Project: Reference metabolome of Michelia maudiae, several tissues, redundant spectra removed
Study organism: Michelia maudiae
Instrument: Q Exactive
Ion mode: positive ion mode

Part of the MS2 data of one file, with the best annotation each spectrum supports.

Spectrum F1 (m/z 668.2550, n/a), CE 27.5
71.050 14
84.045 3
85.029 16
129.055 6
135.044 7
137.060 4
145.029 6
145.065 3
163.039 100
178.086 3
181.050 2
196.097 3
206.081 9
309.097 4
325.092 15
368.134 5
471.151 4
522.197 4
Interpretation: Ion C31H42NO15+, likely [M+NH4]+ of C31H38O15; structure open. Class: Organooxygen compounds. Estimated probability 0.94.
Peak assignments: m/z 71.050 C4H7O+; m/z 85.029 C4H5O2+; m/z 129.055 C6H9O3+; m/z 135.044 C8H7O2+; m/z 145.029 C9H5O2+; m/z 163.039 C9H7O3+; m/z 206.081 C11H12NO3+; m/z 325.092 C15H17O8+; m/z 368.134 C17H22NO8+; m/z 522.197 C25H32NO11+

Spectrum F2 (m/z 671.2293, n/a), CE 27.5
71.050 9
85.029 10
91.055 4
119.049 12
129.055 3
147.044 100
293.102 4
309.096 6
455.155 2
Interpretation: Not annotated.

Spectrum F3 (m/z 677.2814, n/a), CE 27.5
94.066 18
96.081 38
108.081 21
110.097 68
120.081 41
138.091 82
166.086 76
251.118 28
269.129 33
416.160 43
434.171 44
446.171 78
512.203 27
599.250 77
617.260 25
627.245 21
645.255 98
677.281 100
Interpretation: Ion C35H41N4O10+, likely [M+H]+ of C35H40N4O10; structure open. Class: Tetrapyrroles and derivatives. Estimated probability 0.93.
Peak assignments: m/z 94.066 C6H8N+; m/z 96.081 C6H10N+; m/z 108.081 C7H10N+; m/z 110.097 C7H12N+; m/z 120.081 C8H10N+; m/z 138.091 C8H12NO+; m/z 166.086 C9H12NO2+; m/z 251.118 C16H15N2O+; m/z 269.129 C16H17N2O2+; m/z 416.160 C24H22N3O4+; m/z 434.171 C24H24N3O5+; m/z 446.171 C25H24N3O5+; m/z 512.203 C26H30N3O8+; m/z 599.250 C33H35N4O7+ (loss of C2H6O3); m/z 617.260 C33H37N4O8+ (loss of C2H4O2); m/z 627.245 C34H35N4O8+ (loss of CH6O2); m/z 645.255 C34H37N4O9+ (loss of CH4O); m/z 677.281 C35H41N4O10+ precursor
Candidates for C35H40N4O10 [M+H]+, with the chance of each: COC(=O)C1C(=O)c2c([nH]c(Cc3[nH]c(C=O)c(C)c3CCO)c2C)C1=C1N=C(C=C2NC(=O)C(C(O)CO)=C2C)C(C)C1CCC(=O)O (in silico) (0.15); other (0.85)

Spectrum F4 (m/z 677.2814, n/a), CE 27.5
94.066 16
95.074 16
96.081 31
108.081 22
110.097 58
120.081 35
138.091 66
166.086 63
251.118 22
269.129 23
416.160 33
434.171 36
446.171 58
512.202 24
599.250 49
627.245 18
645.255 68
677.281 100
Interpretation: Ion C35H41N4O10+, likely [M+H]+ of C35H40N4O10; structure open. Class: Tetrapyrroles and derivatives. Estimated probability 0.93.
Peak assignments: m/z 94.066 C6H8N+; m/z 96.081 C6H10N+; m/z 108.081 C7H10N+; m/z 110.097 C7H12N+; m/z 120.081 C8H10N+; m/z 138.091 C8H12NO+; m/z 166.086 C9H12NO2+; m/z 251.118 C16H15N2O+; m/z 269.129 C16H17N2O2+; m/z 416.160 C24H22N3O4+; m/z 434.171 C24H24N3O5+; m/z 446.171 C25H24N3O5+; m/z 512.202 C26H30N3O8+; m/z 599.250 C33H35N4O7+ (loss of C2H6O3); m/z 627.245 C34H35N4O8+ (loss of CH6O2); m/z 645.255 C34H37N4O9+ (loss of CH4O); m/z 677.281 C35H41N4O10+ precursor
Candidates for C35H40N4O10 [M+H]+, with the chance of each: COC(=O)C1C(=O)c2c([nH]c(Cc3[nH]c(C=O)c(C)c3CCO)c2C)C1=C1N=C(C=C2NC(=O)C(C(O)CO)=C2C)C(C)C1CCC(=O)O (in silico) (0.15); other (0.85)

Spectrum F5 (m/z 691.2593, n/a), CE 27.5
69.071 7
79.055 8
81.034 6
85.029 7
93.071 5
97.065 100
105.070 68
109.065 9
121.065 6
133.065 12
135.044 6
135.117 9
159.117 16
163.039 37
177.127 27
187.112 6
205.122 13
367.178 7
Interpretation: Best ion formula, uncertain: C34H43O15+. Estimated probability 0.53.
Peak assignments: m/z 69.071 C5H9+; m/z 79.055 C6H7+; m/z 81.034 C5H5O+; m/z 85.029 C4H5O2+; m/z 93.071 C7H9+; m/z 97.065 C6H9O+; m/z 105.070 C8H9+; m/z 109.065 C7H9O+; m/z 121.065 C8H9O+; m/z 133.065 C9H9O+; m/z 135.044 C8H7O2+; m/z 135.117 C10H15+; m/z 159.117 C12H15+; m/z 163.039 C9H7O3+; m/z 177.127 C12H17O+; m/z 187.112 C13H15O+; m/z 205.122 C13H17O2+

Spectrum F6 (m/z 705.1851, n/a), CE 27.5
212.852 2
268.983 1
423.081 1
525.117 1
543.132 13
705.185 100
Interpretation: Unknown.

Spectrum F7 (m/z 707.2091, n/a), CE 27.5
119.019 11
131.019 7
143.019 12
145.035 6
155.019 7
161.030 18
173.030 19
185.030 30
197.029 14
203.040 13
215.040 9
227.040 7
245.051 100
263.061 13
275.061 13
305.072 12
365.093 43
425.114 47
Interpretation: No annotation.

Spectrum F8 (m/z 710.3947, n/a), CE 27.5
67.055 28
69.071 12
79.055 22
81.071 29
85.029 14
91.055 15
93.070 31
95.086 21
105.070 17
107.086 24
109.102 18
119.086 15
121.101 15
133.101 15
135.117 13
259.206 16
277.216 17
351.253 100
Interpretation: Ion C33H60NO15+, likely [M+NH4]+ of C33H56O15; structure open. Estimated probability 0.92.
Peak assignments: m/z 67.055 C5H7+; m/z 69.071 C5H9+; m/z 79.055 C6H7+; m/z 81.071 C6H9+; m/z 85.029 C4H5O2+; m/z 91.055 C7H7+; m/z 93.070 C7H9+; m/z 95.086 C7H11+; m/z 105.070 C8H9+; m/z 107.086 C8H11+; m/z 109.102 C8H13+; m/z 119.086 C9H11+; m/z 121.101 C9H13+; m/z 133.101 C10H13+; m/z 135.117 C10H15+; m/z 259.206 C18H27O+; m/z 277.216 C18H29O2+; m/z 351.253 C21H35O4+
